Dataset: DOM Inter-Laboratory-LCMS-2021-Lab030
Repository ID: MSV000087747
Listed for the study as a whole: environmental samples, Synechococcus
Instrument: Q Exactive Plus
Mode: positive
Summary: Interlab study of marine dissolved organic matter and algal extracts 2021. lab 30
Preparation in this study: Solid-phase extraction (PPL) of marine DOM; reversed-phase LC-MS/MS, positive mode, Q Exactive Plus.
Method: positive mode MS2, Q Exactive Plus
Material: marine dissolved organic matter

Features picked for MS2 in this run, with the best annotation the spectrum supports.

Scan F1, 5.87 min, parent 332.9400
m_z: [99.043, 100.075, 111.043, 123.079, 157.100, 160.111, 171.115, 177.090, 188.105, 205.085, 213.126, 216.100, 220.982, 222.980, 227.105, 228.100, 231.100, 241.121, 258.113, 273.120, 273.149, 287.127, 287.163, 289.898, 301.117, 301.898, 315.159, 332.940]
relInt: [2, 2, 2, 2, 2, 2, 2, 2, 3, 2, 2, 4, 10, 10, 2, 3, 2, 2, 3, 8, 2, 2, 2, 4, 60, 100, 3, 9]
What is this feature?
No annotation.

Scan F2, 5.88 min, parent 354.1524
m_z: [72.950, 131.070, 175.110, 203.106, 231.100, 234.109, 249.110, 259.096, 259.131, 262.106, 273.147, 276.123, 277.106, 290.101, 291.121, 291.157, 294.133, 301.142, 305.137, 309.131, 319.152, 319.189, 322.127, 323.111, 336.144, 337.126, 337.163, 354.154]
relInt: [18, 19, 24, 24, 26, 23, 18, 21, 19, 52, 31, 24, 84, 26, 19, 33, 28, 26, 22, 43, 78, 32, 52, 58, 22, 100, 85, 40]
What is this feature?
Ion formula C17H24NO7+; adduct and structure open.
Peak assignments: 354.154: C17H24NO7+ (precursor); 337.126: C17H21O7+ (NH3 lost); 323.111: C16H19O7+ (CH5N lost); 322.127: C16H20NO6+ (CH4O lost); 309.131: C16H21O6+ (CH3NO lost); 294.133: C15H20NO5+ (C2H4O2 lost); 291.121: C16H19O5+ (CH5NO2 lost); 290.101: C15H16NO5+ (C2H8O2 lost); 277.106: C15H17O5+ (C2H7NO2 lost); 262.106: C14H16NO4+ (C3H8O3 lost); 259.131: C16H19O3+ (CH5NO4 lost); 259.096: C15H15O4+ (C2H9NO3 lost); 249.110: C14H17O4+ (C3H7NO3 lost); 231.100: C14H15O3+ (C3H9NO4 lost); 203.106: C13H15O2+ (C4H9NO5 lost); 175.110: C12H15O+ (C5H9NO6 lost); 131.070: C6H11O3+

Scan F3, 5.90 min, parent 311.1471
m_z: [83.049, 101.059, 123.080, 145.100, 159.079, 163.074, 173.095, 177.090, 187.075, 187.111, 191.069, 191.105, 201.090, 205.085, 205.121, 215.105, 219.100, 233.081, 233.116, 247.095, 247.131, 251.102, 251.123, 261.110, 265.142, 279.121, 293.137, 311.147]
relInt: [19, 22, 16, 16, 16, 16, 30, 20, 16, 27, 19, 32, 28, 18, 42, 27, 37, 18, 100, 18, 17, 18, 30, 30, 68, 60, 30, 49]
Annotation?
Ion formula C16H23O6+; adduct and structure open.
Peak assignments: 311.147: C16H23O6+ (precursor); 293.137: C16H21O5+ (H2O lost); 279.121: C15H19O5+ (CH4O lost); 265.142: C15H21O4+ (CH2O2 lost); 261.110: C15H17O4+ (CH6O2 lost); 247.131: C15H19O3+ (CH2O2 + H2O lost); 247.095: C14H15O4+ (C2H8O2 lost); 233.116: C14H17O3+ (C2H6O3 lost); 219.100: C13H15O3+ (C3H8O3 lost); 215.105: C14H15O2+ (C2H8O4 lost); 205.121: C13H17O2+ (C3H6O4 lost); 205.085: C12H13O3+ (C4H10O3 lost); 201.090: C13H13O2+ (C3H10O4 lost); 191.105: C12H15O2+ (C4H8O4 lost); 191.069: C11H11O3+ (C5H12O3 lost); 187.111: C13H15O+ (C3H8O5 lost); 177.090: C11H13O2+ (C5H10O4 lost); 173.095: C12H13O+ (C4H10O5 lost); 163.074: C10H11O2+ (C6H12O4 lost); 159.079: C11H11O+ (C5H12O5 lost); 145.100: C11H13+ (C5H10O6 lost); 123.080: C8H11O+ (C8H12O5 lost); 101.059: C5H9O2+; 83.049: C5H7O+

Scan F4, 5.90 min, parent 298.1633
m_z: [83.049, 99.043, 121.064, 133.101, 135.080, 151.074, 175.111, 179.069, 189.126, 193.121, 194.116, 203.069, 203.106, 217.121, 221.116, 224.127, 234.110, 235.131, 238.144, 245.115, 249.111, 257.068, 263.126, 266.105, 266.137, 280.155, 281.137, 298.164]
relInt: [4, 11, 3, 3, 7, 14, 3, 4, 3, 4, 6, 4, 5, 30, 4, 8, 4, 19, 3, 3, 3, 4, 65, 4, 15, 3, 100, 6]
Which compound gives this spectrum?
Ion formula C15H24NO5+; adduct and structure open.
Peak assignments: 298.164: C15H24NO5+ (precursor); 281.137: C15H21O5+ (NH3 lost); 266.137: C14H20NO4+ (CH4O lost); 263.126: C15H19O4+ (H2O + NH3 lost); 235.131: C14H19O3+ (CH5NO2 lost); 224.127: C12H18NO3+ (C3H6O2 lost); 221.116: C13H17O3+ (C2H7NO2 lost); 217.121: C14H17O2+ (CH7NO3 lost); 203.106: C13H15O2+ (C2H9NO3 lost); 203.069: C12H11O3+ (C3H13NO2 lost); 194.116: C11H16NO2+ (C4H8O3 lost); 193.121: C12H17O2+ (C3H7NO3 lost); 179.069: C10H11O3+ (C5H13NO2 lost); 151.074: C9H11O2+ (C6H13NO3 lost); 135.080: C9H11O+ (C6H13NO4 lost); 99.043: C5H7O2+ (C10H17NO3 lost)

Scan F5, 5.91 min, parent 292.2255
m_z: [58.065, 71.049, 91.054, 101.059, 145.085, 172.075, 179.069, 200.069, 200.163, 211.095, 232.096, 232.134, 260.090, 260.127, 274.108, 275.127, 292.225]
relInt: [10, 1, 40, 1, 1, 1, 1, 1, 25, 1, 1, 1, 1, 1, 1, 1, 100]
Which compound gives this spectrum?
Ion C18H30NO2+, likely [M]+ of C18H30NO2; structure open.
Structure candidates for C18H30NO2 [M]+, most likely first: C[N+](C)(CCCCCCCCC(=O)O)Cc1ccccc1 (in silico), p=13%; other, p=87%
Peak assignments: 292.225: C18H30NO2+ (precursor); 200.163: C11H22NO2+ (C7H8 lost); 91.054: C7H7+; 58.065: C3H8N+
